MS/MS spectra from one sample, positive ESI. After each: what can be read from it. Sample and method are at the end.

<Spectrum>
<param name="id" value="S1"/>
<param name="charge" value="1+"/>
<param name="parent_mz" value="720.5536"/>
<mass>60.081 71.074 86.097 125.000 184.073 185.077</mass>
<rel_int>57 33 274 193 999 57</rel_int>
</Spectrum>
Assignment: PC 31:0, C39H78NO8P, [M+H]+; phosphatidylcholine by its class-specific fragments. It comes off at 4.3 min.
Peak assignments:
60.081: C3H10N+
86.097: C5H12N+
125.000: C2H6O4P+
184.073: C5H15NO4P+

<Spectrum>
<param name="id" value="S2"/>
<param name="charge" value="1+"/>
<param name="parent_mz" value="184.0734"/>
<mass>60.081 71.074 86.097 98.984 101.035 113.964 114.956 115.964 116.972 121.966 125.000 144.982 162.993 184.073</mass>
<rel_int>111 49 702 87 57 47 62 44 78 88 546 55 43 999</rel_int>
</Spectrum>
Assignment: Ion formula C5H15NO4P+; adduct and structure open. Possibly formed in the source. Estimated probability 1.00. It comes off at 4.2 min.
Peak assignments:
60.081: C3H10N+
86.097: C5H12N+ (loss of H3PO4)
98.984: H4O4P+ (loss of C5H11N)
125.000: C2H6O4P+ (loss of C3H9N)
184.073: C5H15NO4P+ precursor

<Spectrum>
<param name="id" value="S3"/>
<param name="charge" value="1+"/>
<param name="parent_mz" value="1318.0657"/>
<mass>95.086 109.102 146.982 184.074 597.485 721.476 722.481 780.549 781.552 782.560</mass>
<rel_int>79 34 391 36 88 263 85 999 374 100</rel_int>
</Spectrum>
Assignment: Unknown. It comes off at 4.3 min.

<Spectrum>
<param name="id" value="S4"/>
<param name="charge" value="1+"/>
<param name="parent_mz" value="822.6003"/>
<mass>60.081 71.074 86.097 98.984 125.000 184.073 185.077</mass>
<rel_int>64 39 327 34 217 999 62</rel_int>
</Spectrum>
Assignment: Ion formula C47H85NO8P+; adduct and structure open. Estimated probability 0.99. It comes off at 4.0 min.
Peak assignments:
60.081: C3H10N+
86.097: C5H12N+
125.000: C2H6O4P+
184.073: C5H15NO4P+

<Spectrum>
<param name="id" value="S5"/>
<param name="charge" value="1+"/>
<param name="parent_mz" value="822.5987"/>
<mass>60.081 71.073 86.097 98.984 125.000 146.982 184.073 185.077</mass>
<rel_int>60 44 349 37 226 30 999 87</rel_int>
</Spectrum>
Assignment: Ion formula probably C47H85NO8P+. It comes off at 4.2 min.
Peak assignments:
60.081: C3H10N+
86.097: C5H12N+
125.000: C2H6O4P+
184.073: C5H15NO4P+

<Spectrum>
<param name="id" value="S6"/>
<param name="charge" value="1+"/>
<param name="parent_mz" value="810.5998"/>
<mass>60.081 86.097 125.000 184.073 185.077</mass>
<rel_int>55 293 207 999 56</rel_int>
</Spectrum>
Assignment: PC 38:4, C46H84NO8P, [M+H]+; phosphatidylcholine by its class-specific fragments. It comes off at 4.3 min.
Peak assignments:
60.081: C3H10N+
86.097: C5H12N+
125.000: C2H6O4P+
184.073: C5H15NO4P+

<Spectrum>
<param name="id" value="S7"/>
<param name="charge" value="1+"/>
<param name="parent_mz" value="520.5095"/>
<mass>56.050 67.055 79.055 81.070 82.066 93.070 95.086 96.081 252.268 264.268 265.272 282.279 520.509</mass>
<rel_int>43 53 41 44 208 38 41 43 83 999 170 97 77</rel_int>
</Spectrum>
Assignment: Lipid: Cer 18:1;O2/16:0 (C34H67NO3, [M+H-H2O]+). It comes off at 4.1 min.
Peak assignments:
56.050: C3H6N+
67.055: C5H7+
79.055: C6H7+
81.070: C6H9+
82.066: C5H8N+
95.086: C7H11+
96.081: C6H10N+
252.268: C17H34N+
264.268: C18H34N+
282.279: C18H36NO+
520.509: C34H66NO2+ precursor

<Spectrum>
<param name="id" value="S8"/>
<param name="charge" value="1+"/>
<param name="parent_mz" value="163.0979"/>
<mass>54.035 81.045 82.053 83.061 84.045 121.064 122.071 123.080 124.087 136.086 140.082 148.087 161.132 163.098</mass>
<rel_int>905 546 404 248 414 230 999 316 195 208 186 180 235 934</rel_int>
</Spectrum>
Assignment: Ion formula C8H11N4+; adduct and structure open. Estimated probability 1.00. It comes off at 4.1 min.
Peak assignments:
54.035: C3H4N+
81.045: C4H5N2+ (loss of C4H6N2)
83.061: C4H7N2+ (loss of C4H4N2)
121.064: C6H7N3+•
122.071: C6H8N3+ (loss of C2H3N)
123.080: C6H9N3+•
124.087: C6H10N3+ (loss of C2HN)
136.086: C7H10N3+ (loss of HCN)
163.098: C8H11N4+ precursor

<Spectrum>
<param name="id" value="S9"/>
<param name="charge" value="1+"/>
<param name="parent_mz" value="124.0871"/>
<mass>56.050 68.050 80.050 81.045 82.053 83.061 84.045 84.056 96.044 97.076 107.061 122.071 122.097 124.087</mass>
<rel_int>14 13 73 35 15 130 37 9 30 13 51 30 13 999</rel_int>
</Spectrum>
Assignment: Ion formula C6H10N3+; adduct and structure open. Class: Diazines. Estimated probability 1.00. It comes off at 4.0 min.
Peak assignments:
56.050: C3H6N+ (loss of C3H4N2)
68.050: C4H6N+ (loss of C2H4N2)
80.050: C5H6N+ (loss of CH4N2)
81.045: C4H5N2+ (loss of C2H5N)
83.061: C4H7N2+ (loss of C2H3N)
84.056: C3H6N3+ (loss of C3H4)
97.076: C5H9N2+ (loss of HCN)
107.061: C6H7N2+ (loss of NH3)
124.087: C6H10N3+ precursor

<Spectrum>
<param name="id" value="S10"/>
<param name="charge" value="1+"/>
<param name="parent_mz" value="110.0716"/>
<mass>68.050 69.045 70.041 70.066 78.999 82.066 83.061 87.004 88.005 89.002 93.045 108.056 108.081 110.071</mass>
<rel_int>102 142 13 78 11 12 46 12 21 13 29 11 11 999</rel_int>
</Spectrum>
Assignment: Ion formula C5H8N3+; adduct and structure open. Estimated probability 1.00. It comes off at 4.2 min.
Peak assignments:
68.050: C4H6N+ (loss of CH2N2)
69.045: C3H5N2+ (loss of C2H3N)
70.066: C4H8N+ (loss of CN2)
83.061: C4H7N2+ (loss of HCN)
93.045: C5H5N2+ (loss of NH3)
110.071: C5H8N3+ precursor

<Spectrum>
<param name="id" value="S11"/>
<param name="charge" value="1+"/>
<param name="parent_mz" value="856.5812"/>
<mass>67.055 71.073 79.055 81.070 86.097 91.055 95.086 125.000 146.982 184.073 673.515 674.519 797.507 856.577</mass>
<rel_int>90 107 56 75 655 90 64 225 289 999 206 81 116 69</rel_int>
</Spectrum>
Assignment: Ion formula C48H84NNaO8P+; adduct and structure open. Estimated probability 0.92. It comes off at 4.1 min.
Peak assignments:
67.055: C5H7+
79.055: C6H7+
81.070: C6H9+
86.097: C5H12N+
91.055: C7H7+
95.086: C7H11+
146.982: C2H5NaO4P+
797.507: C45H75NaO8P+ (loss of C3H9N)
856.577: C48H84NNaO8P+ precursor

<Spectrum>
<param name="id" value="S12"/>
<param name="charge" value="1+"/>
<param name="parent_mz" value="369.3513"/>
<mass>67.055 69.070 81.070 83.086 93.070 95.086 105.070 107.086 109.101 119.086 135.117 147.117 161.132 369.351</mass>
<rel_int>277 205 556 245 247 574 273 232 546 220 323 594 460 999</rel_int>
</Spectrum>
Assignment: Ion formula C27H45+; adduct and structure open. Estimated probability 1.00. It comes off at 4.2 min.
Peak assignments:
67.055: C5H7+
69.070: C5H9+
81.070: C6H9+
83.086: C6H11+
93.070: C7H9+
95.086: C7H11+
105.070: C8H9+
107.086: C8H11+
109.101: C8H13+
119.086: C9H11+
135.117: C10H15+
147.117: C11H15+
161.132: C12H17+
369.351: C27H45+ precursor

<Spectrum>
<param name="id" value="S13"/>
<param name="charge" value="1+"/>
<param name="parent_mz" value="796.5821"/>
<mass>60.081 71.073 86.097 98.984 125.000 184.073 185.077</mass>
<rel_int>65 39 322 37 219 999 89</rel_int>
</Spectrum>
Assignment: Ion formula C45H83NO8P+; adduct and structure open. Estimated probability 0.94. It comes off at 4.2 min.
Peak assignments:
60.081: C3H10N+
86.097: C5H12N+
125.000: C2H6O4P+
184.073: C5H15NO4P+

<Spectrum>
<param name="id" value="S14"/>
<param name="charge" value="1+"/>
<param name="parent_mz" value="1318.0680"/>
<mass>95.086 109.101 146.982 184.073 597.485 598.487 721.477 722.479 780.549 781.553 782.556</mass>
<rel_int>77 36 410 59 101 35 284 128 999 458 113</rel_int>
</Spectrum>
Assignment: Not annotated. It comes off at 4.1 min.

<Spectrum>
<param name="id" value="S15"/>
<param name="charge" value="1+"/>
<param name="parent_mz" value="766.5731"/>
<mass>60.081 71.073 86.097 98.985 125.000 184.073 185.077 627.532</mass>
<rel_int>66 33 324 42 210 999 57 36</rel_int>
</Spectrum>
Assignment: ether phosphatidylcholine; PC O-36:5; C44H80NO7P; [M+H]+. Sum composition; the individual chains are not resolved. It comes off at 4.0 min.
Peak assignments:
60.081: C3H10N+
86.097: C5H12N+
98.985: H4O4P+
125.000: C2H6O4P+
184.073: C5H15NO4P+

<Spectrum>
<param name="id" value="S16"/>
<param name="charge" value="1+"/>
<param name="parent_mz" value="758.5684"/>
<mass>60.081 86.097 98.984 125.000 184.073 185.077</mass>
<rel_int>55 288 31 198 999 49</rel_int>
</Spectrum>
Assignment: phosphatidylcholine; PC 34:2; C42H80NO8P; [M+H]+. It comes off at 4.2 min.
Peak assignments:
60.081: C3H10N+
86.097: C5H12N+
125.000: C2H6O4P+
184.073: C5H15NO4P+

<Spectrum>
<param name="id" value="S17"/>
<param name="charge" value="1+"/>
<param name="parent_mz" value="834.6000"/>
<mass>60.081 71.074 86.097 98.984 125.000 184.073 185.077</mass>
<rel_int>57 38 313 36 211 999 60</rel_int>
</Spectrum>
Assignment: phosphatidylcholine; PC 40:6; C48H84NO8P; [M+H]+. It comes off at 4.1 min.
Peak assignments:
60.081: C3H10N+
86.097: C5H12N+
125.000: C2H6O4P+
184.073: C5H15NO4P+

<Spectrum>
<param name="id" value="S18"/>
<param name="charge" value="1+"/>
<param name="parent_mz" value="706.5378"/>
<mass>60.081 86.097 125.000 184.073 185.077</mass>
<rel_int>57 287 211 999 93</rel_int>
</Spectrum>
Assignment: Level 3: PC 30:0 | C38H76NO8P | [M+H]+. Sum composition; the individual chains are not resolved. It comes off at 4.3 min.
Peak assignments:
60.081: C3H10N+
86.097: C5H12N+
125.000: C2H6O4P+
184.073: C5H15NO4P+

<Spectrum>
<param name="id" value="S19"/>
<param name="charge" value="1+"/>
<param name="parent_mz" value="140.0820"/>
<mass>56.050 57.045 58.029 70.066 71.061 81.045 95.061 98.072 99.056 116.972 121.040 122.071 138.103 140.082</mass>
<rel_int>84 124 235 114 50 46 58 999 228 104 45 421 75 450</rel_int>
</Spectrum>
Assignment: Ion formula C6H10N3O+; adduct and structure open. Estimated probability 0.99. It comes off at 4.1 min.
Peak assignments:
56.050: C3H6N+ (loss of C3H4N2O)
57.045: C2H5N2+ (loss of C4H5NO)
58.029: C2H4NO+ (loss of C4H6N2)
70.066: C4H8N+ (loss of C2H2N2O)
71.061: C3H7N2+ (loss of C3H3NO)
81.045: C4H5N2+ (loss of C2H5NO)
95.061: C5H7N2+ (loss of CH3NO)
98.072: C4H8N3+ (loss of C2H2O)
99.056: C4H7N2O+ (loss of C2H3N)
122.071: C6H8N3+ (loss of H2O)
140.082: C6H10N3O+ precursor

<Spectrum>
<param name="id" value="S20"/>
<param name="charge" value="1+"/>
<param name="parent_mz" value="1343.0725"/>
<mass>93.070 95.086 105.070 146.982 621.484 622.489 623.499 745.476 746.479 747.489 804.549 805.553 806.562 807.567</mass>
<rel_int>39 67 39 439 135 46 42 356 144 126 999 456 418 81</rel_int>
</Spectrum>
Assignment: Not annotated. It comes off at 4.1 min.

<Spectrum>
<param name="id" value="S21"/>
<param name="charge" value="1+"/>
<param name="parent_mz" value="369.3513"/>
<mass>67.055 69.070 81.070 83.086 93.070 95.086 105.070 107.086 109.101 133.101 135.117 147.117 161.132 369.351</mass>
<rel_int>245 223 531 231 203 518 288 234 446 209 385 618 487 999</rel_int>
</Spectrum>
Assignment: Ion formula C27H45+; adduct and structure open. Estimated probability 1.00. It comes off at 4.0 min.
Peak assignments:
67.055: C5H7+
69.070: C5H9+
81.070: C6H9+
83.086: C6H11+
93.070: C7H9+
95.086: C7H11+
105.070: C8H9+
107.086: C8H11+
109.101: C8H13+
133.101: C10H13+
135.117: C10H15+
147.117: C11H15+
161.132: C12H17+
369.351: C27H45+ precursor

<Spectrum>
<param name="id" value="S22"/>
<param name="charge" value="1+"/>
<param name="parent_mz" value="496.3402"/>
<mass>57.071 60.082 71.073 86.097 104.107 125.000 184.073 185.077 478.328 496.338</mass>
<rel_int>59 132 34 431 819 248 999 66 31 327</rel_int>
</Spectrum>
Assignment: Lipid: LPC 16:0 (C24H50NO7P, [M+H]+). It comes off at 4.1 min.
Peak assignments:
57.071: C4H9+
60.082: C3H10N+
86.097: C5H12N+
104.107: C5H14NO+
125.000: C2H6O4P+
184.073: C5H15NO4P+
496.338: C24H51NO7P+ precursor

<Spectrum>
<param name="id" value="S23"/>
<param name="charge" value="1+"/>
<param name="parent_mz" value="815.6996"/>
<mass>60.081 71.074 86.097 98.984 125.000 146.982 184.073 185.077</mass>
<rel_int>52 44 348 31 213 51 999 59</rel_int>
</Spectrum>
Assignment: [M+H]+ of SM 42:1;O2, C47H95N2O6P. Estimated probability 0.94. It comes off at 4.2 min.
Peak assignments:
60.081: C3H10N+
86.097: C5H12N+
125.000: C2H6O4P+
184.073: C5H15NO4P+

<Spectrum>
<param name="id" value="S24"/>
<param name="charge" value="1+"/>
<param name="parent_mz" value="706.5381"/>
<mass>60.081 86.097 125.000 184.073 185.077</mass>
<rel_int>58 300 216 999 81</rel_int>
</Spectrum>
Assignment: Fragments are those of a phosphatidylcholine. Mass fits PC 30:0, C38H76NO8P, as [M+H]+. It comes off at 4.1 min.
Peak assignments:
60.081: C3H10N+
86.097: C5H12N+
125.000: C2H6O4P+
184.073: C5H15NO4P+

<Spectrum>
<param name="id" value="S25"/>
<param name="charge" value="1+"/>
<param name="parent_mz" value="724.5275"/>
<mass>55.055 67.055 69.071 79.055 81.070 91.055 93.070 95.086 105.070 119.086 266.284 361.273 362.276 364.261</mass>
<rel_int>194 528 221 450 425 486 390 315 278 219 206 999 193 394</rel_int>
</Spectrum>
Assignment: Ion formula C41H75NO7P+; adduct and structure open. Estimated probability 1.00. It comes off at 4.1 min.
Peak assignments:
55.055: C4H7+
67.055: C5H7+
69.071: C5H9+
79.055: C6H7+
81.070: C6H9+
91.055: C7H7+
93.070: C7H9+
95.086: C7H11+
105.070: C8H9+
119.086: C9H11+
266.284: C18H36N+
361.273: C23H37O3+
364.261: C18H39NO4P+

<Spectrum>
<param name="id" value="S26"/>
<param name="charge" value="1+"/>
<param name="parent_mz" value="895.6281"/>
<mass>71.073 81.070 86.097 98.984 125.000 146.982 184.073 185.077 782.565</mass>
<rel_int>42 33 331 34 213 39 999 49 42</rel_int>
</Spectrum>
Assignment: Not annotated. It comes off at 4.0 min.

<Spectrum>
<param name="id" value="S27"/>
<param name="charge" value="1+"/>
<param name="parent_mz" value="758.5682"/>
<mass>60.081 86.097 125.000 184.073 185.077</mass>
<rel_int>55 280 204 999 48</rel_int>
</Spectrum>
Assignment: [M+H]+ of PC 34:2, C42H80NO8P (rule-based lipid annotation). It comes off at 4.0 min.
Peak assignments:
60.081: C3H10N+
86.097: C5H12N+
125.000: C2H6O4P+
184.073: C5H15NO4P+

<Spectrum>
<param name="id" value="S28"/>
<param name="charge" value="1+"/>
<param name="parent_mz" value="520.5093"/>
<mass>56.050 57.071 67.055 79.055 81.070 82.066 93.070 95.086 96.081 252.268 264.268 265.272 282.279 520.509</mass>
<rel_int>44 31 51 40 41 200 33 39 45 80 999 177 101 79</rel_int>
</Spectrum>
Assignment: Cer 18:1;O2/16:0, C34H67NO3, [M+H-H2O]+; ceramide by its class-specific fragments. It comes off at 4.3 min.
Peak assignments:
56.050: C3H6N+
67.055: C5H7+
79.055: C6H7+
81.070: C6H9+
82.066: C5H8N+
96.081: C6H10N+
252.268: C17H34N+
264.268: C18H34N+
282.279: C18H36NO+
520.509: C34H66NO2+ precursor

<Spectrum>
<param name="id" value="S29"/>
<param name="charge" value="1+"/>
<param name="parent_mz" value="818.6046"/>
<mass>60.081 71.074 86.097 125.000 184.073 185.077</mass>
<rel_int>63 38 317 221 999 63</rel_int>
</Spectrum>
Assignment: Likely formula C48H84NO7P ([M+H]+, ion C48H85NO7P+). Estimated probability 0.91. It comes off at 4.2 min.
Peak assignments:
60.081: C3H10N+
86.097: C5H12N+
125.000: C2H6O4P+
184.073: C5H15NO4P+

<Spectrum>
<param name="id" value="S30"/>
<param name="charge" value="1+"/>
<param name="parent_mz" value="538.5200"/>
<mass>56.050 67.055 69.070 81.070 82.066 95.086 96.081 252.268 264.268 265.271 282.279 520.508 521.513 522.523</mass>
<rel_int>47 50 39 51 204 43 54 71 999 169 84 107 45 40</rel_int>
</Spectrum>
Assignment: Cer 18:1;O2/16:0, C34H67NO3, [M+H]+; ceramide by its class-specific fragments. It comes off at 4.2 min.
Peak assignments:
56.050: C3H6N+
67.055: C5H7+
81.070: C6H9+
82.066: C5H8N+
95.086: C7H11+
96.081: C6H10N+
252.268: C17H34N+
264.268: C18H34N+
282.279: C18H36NO+
520.508: C34H66NO2+ (loss of H2O)

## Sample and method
Acquired on: Q Exactive Plus
This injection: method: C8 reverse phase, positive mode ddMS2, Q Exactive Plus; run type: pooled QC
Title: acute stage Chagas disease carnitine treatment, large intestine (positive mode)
